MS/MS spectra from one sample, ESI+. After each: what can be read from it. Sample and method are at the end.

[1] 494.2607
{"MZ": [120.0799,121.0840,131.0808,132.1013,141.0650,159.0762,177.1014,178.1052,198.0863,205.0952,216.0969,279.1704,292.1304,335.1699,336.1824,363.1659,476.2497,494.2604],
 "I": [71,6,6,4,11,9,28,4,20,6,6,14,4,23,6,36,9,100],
 "ion": ["C8H10N+","","C5H11N2O2+","C6H14NO2+","C6H9N2O2+","C6H11N2O3+","C10H13N2O+","","C8H12N3O3+","","C8H14N3O4+","C18H21N3+•","","C16H23N4O4+","","","C23H34N5O6+","C23H36N5O7+ (precursor)"]}
Best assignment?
Ion C23H36N5O7+, likely [M+H]+ of C23H35N5O7; structure open. Likely class: Polypeptides. Eluted at 2.4 min.

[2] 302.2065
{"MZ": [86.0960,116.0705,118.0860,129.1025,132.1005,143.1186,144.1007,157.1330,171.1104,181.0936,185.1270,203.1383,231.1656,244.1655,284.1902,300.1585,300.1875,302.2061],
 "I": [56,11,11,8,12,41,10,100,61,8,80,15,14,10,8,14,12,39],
 "ion": ["C5H12N+","C5H10NO2+","C5H12NO2+","C6H13N2O+","C6H14NO2+","","C7H14NO2+","C8H17N2O+","","","C9H17N2O2+","C9H19N2O3+","","","","","","C14H28N3O4+ (precursor)"]}
Annotation?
Ion C14H28N3O4+, likely [M+H]+ of C14H27N3O4; structure open. Eluted at 1.8 min.
Candidates for C14H27N3O4 [M+H]+, with the chance of each: 17% Ala-Leu-Val, CC(C)CC(NC(=O)C(C)N)C(=O)NC(C(=O)O)C(C)C; 9% Ala-Ile-Val, CCC(C)C(NC(=O)C(C)N)C(=O)NC(C(=O)O)C(C)C; 3% Ala-Val-Leu, CC(C)CC(NC(=O)C(NC(=O)C(C)N)C(C)C)C(=O)O; 71% something else

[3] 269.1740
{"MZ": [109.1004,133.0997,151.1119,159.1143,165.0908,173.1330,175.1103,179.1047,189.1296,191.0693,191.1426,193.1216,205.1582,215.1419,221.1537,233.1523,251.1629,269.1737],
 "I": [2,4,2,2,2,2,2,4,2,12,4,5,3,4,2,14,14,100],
 "ion": ["C8H13+","C10H13+","C10H15O+","","C10H13O2+","","C12H15O+","","","","C13H19O+","C12H17O2+","C14H21O+","C15H19O+","","C15H21O2+","C15H23O3+","C15H25O4+ (precursor)"]}
Annotation?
Ion C15H25O4+, likely [M+H]+ of C15H24O4; structure open. Eluted at 1.9 min.

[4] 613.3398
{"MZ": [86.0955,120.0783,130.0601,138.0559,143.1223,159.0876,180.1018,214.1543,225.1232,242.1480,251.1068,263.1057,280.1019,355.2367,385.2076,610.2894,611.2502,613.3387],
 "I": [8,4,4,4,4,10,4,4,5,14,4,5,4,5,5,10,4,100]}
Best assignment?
Unknown. Eluted at 2.6 min.

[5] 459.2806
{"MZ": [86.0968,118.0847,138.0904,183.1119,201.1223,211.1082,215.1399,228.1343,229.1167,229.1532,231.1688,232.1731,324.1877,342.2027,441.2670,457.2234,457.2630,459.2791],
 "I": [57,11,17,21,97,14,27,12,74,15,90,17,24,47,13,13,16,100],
 "ion": ["C5H12N+","","C8H12NO+","C9H15N2O2+","C9H17N2O3+","","C13H17N3+•","","C10H17N2O4+","C11H21N2O3+","C11H23N2O3+","","","","C21H37N4O6+","","","C21H39N4O7+ (precursor)"]}
What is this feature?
Ion C21H39N4O7+, likely [M+H]+ of C21H38N4O7; structure open. Eluted at 2.1 min.

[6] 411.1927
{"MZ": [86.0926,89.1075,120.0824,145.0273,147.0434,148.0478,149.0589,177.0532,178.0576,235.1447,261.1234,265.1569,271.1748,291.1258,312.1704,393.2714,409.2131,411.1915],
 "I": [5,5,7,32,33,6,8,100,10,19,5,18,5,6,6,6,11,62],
 "ion": ["","C4H13N2+","","C9H5O2+","C9H7O2+","","C9H9O2+","C10H9O3+","","","C14H17N2O3+","C19H21O+","","","","","","C23H27N2O5+ (precursor)"]}
Identity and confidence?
Ion C23H27N2O5+, likely [M+H]+ of C23H26N2O5; structure open. Likely class: Cinnamic acids and derivatives. Eluted at 3.5 min.
Candidates for C23H26N2O5 [M+H]+, with the chance of each: 53% COc1cc(C=CC(=O)NCCCCNC(=O)C=Cc2ccc(O)cc2)ccc1O; 4% Coumaroyl feruloylputrescine, COc1cc(C=CC(=O)N(CCCCN)C(=O)C=Cc2ccc(O)cc2)ccc1O; 43% something else

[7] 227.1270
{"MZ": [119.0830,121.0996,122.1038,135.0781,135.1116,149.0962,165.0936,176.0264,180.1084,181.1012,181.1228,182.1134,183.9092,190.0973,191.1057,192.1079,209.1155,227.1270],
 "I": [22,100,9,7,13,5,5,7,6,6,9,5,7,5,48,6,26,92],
 "ion": ["","C9H13+","","","","C10H13O+","","","","","","","","","C12H15O2+","","C12H17O3+","C12H19O4+ (precursor)"]}
Identity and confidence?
Composition C12H19O4+; not identified further. Eluted at 2.1 min.
Candidates for C12H18O4 [M+H]+, with the chance of each: 8% 3,7-Dimethyl-2E,6E-decadien-1,10-dioic acid, CC(=CC(=O)O)CCC=C(C)CCC(=O)O; 3% 3,7-dimethyldeca-2,7-dienedioic acid, CC(=CCC(=O)O)CCCC(C)=CC(=O)O; 89% something else

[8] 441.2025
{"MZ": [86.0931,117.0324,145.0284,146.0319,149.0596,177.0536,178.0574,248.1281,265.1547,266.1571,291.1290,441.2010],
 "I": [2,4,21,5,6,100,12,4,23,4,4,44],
 "ion": ["","C8H5O+","C9H5O2+","","C9H9O2+","C10H9O3+","","","C14H21N2O3+","","","C24H29N2O6+ (precursor)"]}
Identity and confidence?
Tentative: Diferuloyl putrescine (C24H28N2O6, [M+H]+), c1cc(O)c(OC)cc1C=CC(=O)NCCCCNC(=O)C=Cc1ccc(O)c(OC)c1, or a close isomer. Belongs to Phenols. Eluted at 3.5 min.

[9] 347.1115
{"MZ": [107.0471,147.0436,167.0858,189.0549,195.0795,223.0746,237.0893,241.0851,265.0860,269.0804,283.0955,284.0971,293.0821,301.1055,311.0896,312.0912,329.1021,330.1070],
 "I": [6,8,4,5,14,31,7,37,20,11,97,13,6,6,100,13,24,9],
 "ion": ["","C9H7O2+","","","C14H11O+","C15H11O2+","C16H13O2+","C15H13O3+","","C16H13O4+","C17H15O4+","","","C17H17O5+","C18H15O5+","","",""]}
Which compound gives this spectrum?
Ion C18H19O7+, likely [M+H]+ of C18H18O7; structure open. Eluted at 2.7 min.

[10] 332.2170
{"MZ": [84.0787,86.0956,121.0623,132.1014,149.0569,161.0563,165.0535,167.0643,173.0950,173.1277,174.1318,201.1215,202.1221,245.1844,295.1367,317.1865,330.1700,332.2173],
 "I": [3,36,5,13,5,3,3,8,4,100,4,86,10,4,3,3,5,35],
 "ion": ["","C5H12N+","","C6H14NO2+","","","","","C12H13O+","C8H17N2O2+","","C9H17N2O3+","","C12H25N2O3+","","","","C15H30N3O5+ (precursor)"]}
Which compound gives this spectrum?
Ion C15H30N3O5+, likely [M+H]+ of C15H29N3O5; structure open. Likely class: Carboxylic acids and derivatives. Eluted at 2.1 min.
Candidates for C15H29N3O5 [M+H]+, with the chance of each: 23% Ser-Leu-Leu, CC(C)CC(NC(=O)C(CC(C)C)NC(=O)C(N)CO)C(=O)O; 9% Ser-Leu-Ile, CCC(C)C(NC(=O)C(CC(C)C)NC(=O)C(N)CO)C(=O)O; 7% Ser-Ile-Leu, CCC(C)C(NC(=O)C(N)CO)C(=O)NC(CC(C)C)C(=O)O; 5% Ser-Ile-Ile, CCC(C)C(NC(=O)C(NC(=O)C(N)CO)C(C)CC)C(=O)O; 56% something else

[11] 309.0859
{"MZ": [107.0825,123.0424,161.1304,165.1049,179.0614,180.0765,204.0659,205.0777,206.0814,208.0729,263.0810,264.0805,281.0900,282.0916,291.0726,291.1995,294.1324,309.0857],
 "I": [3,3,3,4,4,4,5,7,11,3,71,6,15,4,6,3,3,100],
 "ion": ["","","","","","","","","","","C16H11N2O2+","","C16H13N2O3+","","","","","C17H13N2O4+ (precursor)"]}
Identity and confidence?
Ion C17H13N2O4+, likely [M+H]+ of C17H12N2O4; structure open. Eluted at 3.5 min.
Candidates for C17H12N2O4 [M+H]+, with the chance of each: 47% Flazin, O=C(O)c1cc2c([nH]c3ccccc32)c(-c2ccc(CO)o2)n1; 53% something else

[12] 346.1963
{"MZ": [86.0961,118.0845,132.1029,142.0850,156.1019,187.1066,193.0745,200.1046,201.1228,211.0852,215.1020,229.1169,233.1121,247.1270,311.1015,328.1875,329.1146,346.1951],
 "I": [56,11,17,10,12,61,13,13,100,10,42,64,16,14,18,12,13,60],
 "ion": ["C5H12N+","","","C7H12NO2+","C8H14NO2+","C8H15N2O3+","","","C9H17N2O3+","","C9H15N2O4+","C10H17N2O4+","C9H17N2O5+","C10H19N2O5+","","","","C15H28N3O6+ (precursor)"]}
Identity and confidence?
Ion C15H28N3O6+, likely [M+H]+ of C15H27N3O6; structure open. Eluted at 1.9 min.

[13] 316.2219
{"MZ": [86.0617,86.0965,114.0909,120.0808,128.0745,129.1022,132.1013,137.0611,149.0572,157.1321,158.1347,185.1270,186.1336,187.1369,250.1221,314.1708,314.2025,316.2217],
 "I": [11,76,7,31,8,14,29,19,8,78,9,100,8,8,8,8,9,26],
 "ion": ["","C5H12N+","C6H12NO+","C8H10N+","","C6H13N2O+","C6H14NO2+","","","C8H17N2O+","","C9H17N2O2+","","","","","","C15H30N3O4+ (precursor)"]}
What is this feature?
Ion C15H30N3O4+, likely [M+H]+ of C15H29N3O4; structure open. Eluted at 2.1 min.

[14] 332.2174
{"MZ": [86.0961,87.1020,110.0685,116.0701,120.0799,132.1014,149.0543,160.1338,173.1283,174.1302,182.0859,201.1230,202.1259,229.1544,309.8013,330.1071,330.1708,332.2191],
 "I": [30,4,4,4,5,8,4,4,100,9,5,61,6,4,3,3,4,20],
 "ion": ["C5H12N+","","","","C8H10N+","C6H14NO2+","","","C8H17N2O2+","","","C9H17N2O3+","","","","","","C15H30N3O5+ (precursor)"]}
Annotation?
Ion C15H30N3O5+, likely [M+H]+ of C15H29N3O5; structure open. Likely class: Carboxylic acids and derivatives. Eluted at 2.1 min.
Candidates for C15H29N3O5 [M+H]+, with the chance of each: 23% Ser-Leu-Leu, CC(C)CC(NC(=O)C(CC(C)C)NC(=O)C(N)CO)C(=O)O; 9% Ser-Leu-Ile, CCC(C)C(NC(=O)C(CC(C)C)NC(=O)C(N)CO)C(=O)O; 7% Ser-Ile-Leu, CCC(C)C(NC(=O)C(N)CO)C(=O)NC(CC(C)C)C(=O)O; 5% Ser-Ile-Ile, CCC(C)C(NC(=O)C(NC(=O)C(N)CO)C(C)CC)C(=O)O; 56% something else

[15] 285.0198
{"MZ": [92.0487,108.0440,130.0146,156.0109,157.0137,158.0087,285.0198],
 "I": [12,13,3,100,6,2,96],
 "ion": ["C6H6N+ from *c1ccc(N)cc1","C6H6NO+","","C6H6NO2S+ from *S(=O)(=O)c1ccc(N)cc1","","","C10H10ClN4O2S+ (precursor)"]}
Annotation?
Sulfachloropyridazine, Nc1ccc(S(=O)(=O)Nc2ccc(Cl)nn2)cc1; C10H9ClN4O2S, [M+H]+. No standard was run. Likely class: Benzene and substituted derivatives. Eluted at 2.3 min.
Candidates for C10H9ClN4O2S [M+H]+, with the chance of each: 91% Sulfachloropyridazine, Nc1ccc(S(=O)(=O)Nc2ccc(Cl)nn2)cc1; 4% Sulfaclozine, Nc1ccc(S(=O)(=O)Nc2cncc(Cl)n2)cc1; 5% something else

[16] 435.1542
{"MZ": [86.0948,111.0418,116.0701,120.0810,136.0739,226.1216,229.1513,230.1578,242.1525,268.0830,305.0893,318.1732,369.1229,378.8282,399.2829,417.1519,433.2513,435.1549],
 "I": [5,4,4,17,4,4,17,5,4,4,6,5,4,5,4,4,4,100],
 "ion": ["","C4H8NaO2+","C5H10NO2+","C8H10N+","","","C9H22N2NaO3+","","","C9H18NO6S+","","","","","","","","C19H28N2NaO6S+ (precursor)"]}
Annotation?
Ion C19H28N2NaO6S+, likely [M+Na]+ of C19H28N2O6S; structure open. Another ion of the same compound would help confirm this. Eluted at 2.8 min.

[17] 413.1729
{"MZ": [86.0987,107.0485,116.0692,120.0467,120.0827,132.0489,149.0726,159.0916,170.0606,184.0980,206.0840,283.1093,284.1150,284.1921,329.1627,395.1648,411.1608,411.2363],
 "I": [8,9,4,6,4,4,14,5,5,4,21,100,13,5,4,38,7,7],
 "ion": ["","C7H7O+","","C4H10NOS+","C5H14NS+","","C5H13N2OS+","C10H11N2+","","","C8H16NO3S+","C13H19N2O3S+","","","","","",""]}
What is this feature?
Ion C19H29N2O6S+, likely [M+H]+ of C19H28N2O6S; structure open. Eluted at 2.8 min.
Candidates for C19H28N2O6S [M+H]+, with the chance of each: 19% CC(C)(CO)C(O)C(=O)NCCC(=O)NCCSC(=O)Cc1ccc(O)cc1 (in silico); 81% something else

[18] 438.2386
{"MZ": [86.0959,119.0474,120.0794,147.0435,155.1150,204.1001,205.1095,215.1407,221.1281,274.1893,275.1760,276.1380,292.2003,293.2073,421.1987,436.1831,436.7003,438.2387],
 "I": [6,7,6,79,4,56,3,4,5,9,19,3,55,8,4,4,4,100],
 "ion": ["","","","C9H7O2+","","C12H14NO2+","","","C12H17N2O2+","C16H24N3O+","","","C16H26N3O2+","","","","","C25H32N3O4+ (precursor)"]}
What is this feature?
C25H31N3O4, [M+H]+: Dicoumaroyl Spermidine or an isomer (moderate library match). c1cc(O)ccc1C=CC(=O)NCCCNCCCCNC(=O)C=Cc1ccc(O)cc1. Class: Benzenoids / Benzene and substituted derivatives. Eluted at 2.4 min.

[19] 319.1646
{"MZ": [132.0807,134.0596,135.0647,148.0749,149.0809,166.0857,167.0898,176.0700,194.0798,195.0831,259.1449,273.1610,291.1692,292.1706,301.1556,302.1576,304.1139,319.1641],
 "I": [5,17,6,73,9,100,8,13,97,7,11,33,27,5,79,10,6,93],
 "ion": ["C9H10N+","C8H8NO+","","C9H10NO+","","C9H12NO2+","","C10H10NO2+","C10H12NO3+","","","","C16H23N2O3+","","","","","C17H23N2O4+ (precursor)"]}
Which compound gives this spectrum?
Ion C17H23N2O4+, likely [M+H]+ of C17H22N2O4; structure open. Eluted at 3.2 min.

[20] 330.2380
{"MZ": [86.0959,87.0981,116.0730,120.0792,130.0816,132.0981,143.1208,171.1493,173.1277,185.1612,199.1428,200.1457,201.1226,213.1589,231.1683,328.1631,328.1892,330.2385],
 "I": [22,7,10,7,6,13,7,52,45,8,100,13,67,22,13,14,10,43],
 "ion": ["C5H12N+","","","C8H10N+","","","","C9H19N2O+","C8H17N2O2+","","C10H19N2O2+","","C9H17N2O3+","C11H21N2O2+","C11H23N2O3+","","","C16H32N3O4+ (precursor)"]}
Best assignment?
Ion C16H32N3O4+, likely [M+H]+ of C16H31N3O4; structure open. Eluted at 2.0 min.
Candidates for C16H31N3O4 [M+H]+, with the chance of each: 16% Val-Val-Ile, CCC(C)C(NC(=O)C(NC(=O)C(N)C(C)C)C(C)C)C(=O)O; 12% Val-Val-Leu, CC(C)CC(NC(=O)C(NC(=O)C(N)C(C)C)C(C)C)C(=O)O; 72% something else

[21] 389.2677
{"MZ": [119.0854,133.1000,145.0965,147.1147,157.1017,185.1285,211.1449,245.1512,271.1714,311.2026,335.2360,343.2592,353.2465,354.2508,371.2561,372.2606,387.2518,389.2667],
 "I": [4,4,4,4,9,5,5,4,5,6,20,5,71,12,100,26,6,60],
 "ion": ["C9H11+","","","","","","","C16H21O2+","","","C24H31O+","","C24H33O2+","","C24H35O3+","","","C24H37O4+ (precursor)"]}
Which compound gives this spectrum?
Composition C24H37O4+; not identified further. Likely class: Steroids and steroid derivatives. Eluted at 3.9 min.
Candidates, with the chance of each: 4% 3beta-Hydroxy-11-oxo-5beta-chol-8-en-24-oic Acid, CC(CCC(=O)O)C1CCC2C3=C(C(=O)CC21C)C1(C)CCC(O)CC1CC3 as [M+H]+; 4% 3,12-Diketocholanic acid, CC(CCC(=O)O)C1CCC2C3CCC4CC(=O)CCC4(C)C3CC(=O)C12C as [M+H]+; 3% 3beta,7alpha,12alpha-Trihydroxychol-5-en-24-oic Acid, CC(CCC(=O)O)C1CCC2C3C(O)C=C4CC(O)CCC4(C)C3CC(O)C12C as [M+H-H2O]+; 89% something else

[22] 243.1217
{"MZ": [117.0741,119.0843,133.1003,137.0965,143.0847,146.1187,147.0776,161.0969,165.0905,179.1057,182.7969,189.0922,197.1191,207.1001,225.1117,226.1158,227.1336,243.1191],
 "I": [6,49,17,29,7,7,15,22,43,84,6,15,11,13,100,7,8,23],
 "ion": ["","C9H11+","C10H13+","","C11H11+","","","","C10H13O2+","C11H15O2+","","","","C12H15O3+","C12H17O4+","","","C12H19O5+ (precursor)"]}
What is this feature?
Ion C12H19O5+, likely [M+H]+ of C12H18O5; structure open. Eluted at 2.2 min.
Candidates for C12H18O5 [M+H]+, with the chance of each: 10% O=C(O)CCC12CCCCC1(O)OC(=O)CC2; 9% O=C(O)CCC1(CCC(=O)O)CCCCC1=O; 7% O=C(O)CCCCC1C(=O)CCC1CC(=O)O (in silico); 5% CC1CCC(CC(=O)O)C(CCC(=O)O)C1=O; 4% 3-[3-(2-carboxyethyl)-2-oxocyclohexyl]propanoic acid, O=C(O)CCC1CCCC(CCC(=O)O)C1=O; 65% something else

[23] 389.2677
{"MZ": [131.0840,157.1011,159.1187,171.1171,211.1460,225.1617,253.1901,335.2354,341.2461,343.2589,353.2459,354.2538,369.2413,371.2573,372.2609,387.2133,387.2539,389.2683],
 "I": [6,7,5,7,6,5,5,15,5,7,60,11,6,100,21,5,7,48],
 "ion": ["C10H11+","C12H13+","","","C16H19+","C17H21+","","C24H31O+","C23H33O2+","","C24H33O2+","C24H34O2+•","","C24H35O3+","","","","C24H37O4+ (precursor)"]}
What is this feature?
Composition C24H37O4+; not identified further. Likely class: Steroids and steroid derivatives. Eluted at 3.9 min.
Candidates, with the chance of each: 4% 3beta-Hydroxy-11-oxo-5beta-chol-8-en-24-oic Acid, CC(CCC(=O)O)C1CCC2C3=C(C(=O)CC21C)C1(C)CCC(O)CC1CC3 as [M+H]+; 4% 3,12-Diketocholanic acid, CC(CCC(=O)O)C1CCC2C3CCC4CC(=O)CCC4(C)C3CC(=O)C12C as [M+H]+; 3% 3beta,7alpha,12alpha-Trihydroxychol-5-en-24-oic Acid, CC(CCC(=O)O)C1CCC2C3C(O)C=C4CC(O)CCC4(C)C3CC(O)C12C as [M+H-H2O]+; 89% something else

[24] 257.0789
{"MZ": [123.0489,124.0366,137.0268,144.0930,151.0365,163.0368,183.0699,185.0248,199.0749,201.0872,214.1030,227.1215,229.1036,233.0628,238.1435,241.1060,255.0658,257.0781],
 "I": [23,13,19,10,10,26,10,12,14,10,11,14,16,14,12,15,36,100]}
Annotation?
Unassigned. Eluted at 3.3 min.

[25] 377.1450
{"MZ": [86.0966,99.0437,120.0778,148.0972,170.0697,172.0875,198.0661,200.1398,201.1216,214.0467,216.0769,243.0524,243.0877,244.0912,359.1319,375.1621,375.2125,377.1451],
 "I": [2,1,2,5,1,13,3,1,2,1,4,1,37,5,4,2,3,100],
 "ion": ["","C5H7O2+","","","","C12H12O+•","C11H8N3O+","","","","","","C14H13NO3+•","","C17H19N4O5+","","","C17H21N4O6+ (precursor)"]}
Best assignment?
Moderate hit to Riboflavin, Cc1cc2nc3c(O)nc(=O)nc-3n(CC(O)C(O)C(O)CO)c2cc1C; C17H20N4O6 as [M+H]+. The formula is firmer than the structure. Compound class: Organoheterocyclic compounds / Pteridines and derivatives. Eluted at 2.0 min.

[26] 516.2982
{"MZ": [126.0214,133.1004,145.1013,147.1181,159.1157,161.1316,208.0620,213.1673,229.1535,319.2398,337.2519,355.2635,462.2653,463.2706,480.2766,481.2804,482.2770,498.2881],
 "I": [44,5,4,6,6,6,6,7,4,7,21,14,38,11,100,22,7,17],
 "ion": ["C2H8NO3S+","C10H13+","C11H13+","","C12H15+","C12H17+","C7H14NO4S+","","","C24H31+","C24H33O+","C21H39O2S+","C26H40NO4S+","","C26H42NO5S+","","","C26H44NO6S+"]}
What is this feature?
taurohyocholic acid, CC(CCC(=O)NCCS(=O)(=O)O)C1CCC2C3C(O)C(O)C4CC(O)CCC4(C)C3CCC12C or a close isomer (C26H45NO7S, [M+H]+). Likely class: Steroids and steroid derivatives. Eluted at 3.7 min.
Candidates for C26H45NO7S [M+H]+, with the chance of each: 30% taurohyocholic acid, CC(CCC(=O)NCCS(=O)(=O)O)C1CCC2C3C(O)C(O)C4CC(O)CCC4(C)C3CCC12C; 7% CC(CCC(=O)NCCS(=O)(=O)O)C1CCC2C3CC(O)C4CC(O)CCC4(C)C3CC(O)C12C; 5% CC(CCC(=O)NCCS(=O)(=O)O)C1CCC2C3(O)CCC4CC(O)CCC4(C)C3CC(O)C12C; 58% something else

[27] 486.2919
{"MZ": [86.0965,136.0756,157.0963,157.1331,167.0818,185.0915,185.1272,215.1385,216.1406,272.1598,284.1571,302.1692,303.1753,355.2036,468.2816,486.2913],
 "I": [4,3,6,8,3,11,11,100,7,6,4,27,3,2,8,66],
 "ion": ["C5H12N+","","C7H13N2O2+","C8H17N2O+","","C8H13N2O3+","C9H17N2O2+","C10H19N2O3+","","C12H22N3O4+","","C13H24N3O5+","","","C22H38N5O6+","C22H40N5O7+ (precursor)"]}
Which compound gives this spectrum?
Ion C22H40N5O7+, likely [M+H]+ of C22H39N5O7; structure open. Likely class: Polypeptides. Eluted at 1.9 min.
Candidates for C22H39N5O7 [M+H]+, with the chance of each: 9% CC(C)CC(N)C(=O)NC(C)C(=O)NC(CO)C(=O)N1CCCC1C(=O)NC(C(=O)O)C(C)C (in silico); 3% CC(C)CC(NC(=O)C(C)N)C(=O)NC(CO)C(=O)N1CCCC1C(=O)NC(C(=O)O)C(C)C (in silico); 88% something else

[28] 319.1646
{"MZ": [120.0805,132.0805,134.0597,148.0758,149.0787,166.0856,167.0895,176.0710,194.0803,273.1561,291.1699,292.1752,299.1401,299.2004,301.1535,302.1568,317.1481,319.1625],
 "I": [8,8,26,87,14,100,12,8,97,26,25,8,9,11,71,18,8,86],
 "ion": ["C8H10N+","C9H10N+","C8H8NO+","C9H10NO+","","C9H12NO2+","","","C10H12NO3+","","C16H23N2O3+","","","","C17H21N2O3+","","","C17H23N2O4+ (precursor)"]}
Annotation?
Ion C17H23N2O4+, likely [M+H]+ of C17H22N2O4; structure open. Eluted at 3.3 min.

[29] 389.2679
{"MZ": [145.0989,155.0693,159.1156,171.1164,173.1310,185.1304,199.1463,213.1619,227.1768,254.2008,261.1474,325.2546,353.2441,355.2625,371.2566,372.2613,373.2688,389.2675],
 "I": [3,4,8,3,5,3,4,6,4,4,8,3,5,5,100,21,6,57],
 "ion": ["","","C12H15+","C13H15+","C13H17+","","C15H19+","C16H21+","","","C16H21O3+","","C24H33O2+","","C24H35O3+","","","C24H37O4+ (precursor)"]}
Best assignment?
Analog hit: cholic acid | CC(CCC(=O)O)C1CCC2C3C(O)CC4CC(O)CCC4(C)C3CC(O)C12C | [M+H-2H2O]+ | delta +15.9949 | +O. 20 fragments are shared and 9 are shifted. That gives C24H37O4+. The scaffold is a hypothesis. Eluted at 4.4 min.

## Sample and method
Organism or sample type: Mus musculus
Acquired on: maXis
Study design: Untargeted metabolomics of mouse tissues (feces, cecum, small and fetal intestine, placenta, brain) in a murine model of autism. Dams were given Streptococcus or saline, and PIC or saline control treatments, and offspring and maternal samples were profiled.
This injection: material: feces; treatment: control with PIC
Study: CalTech murine model autism study
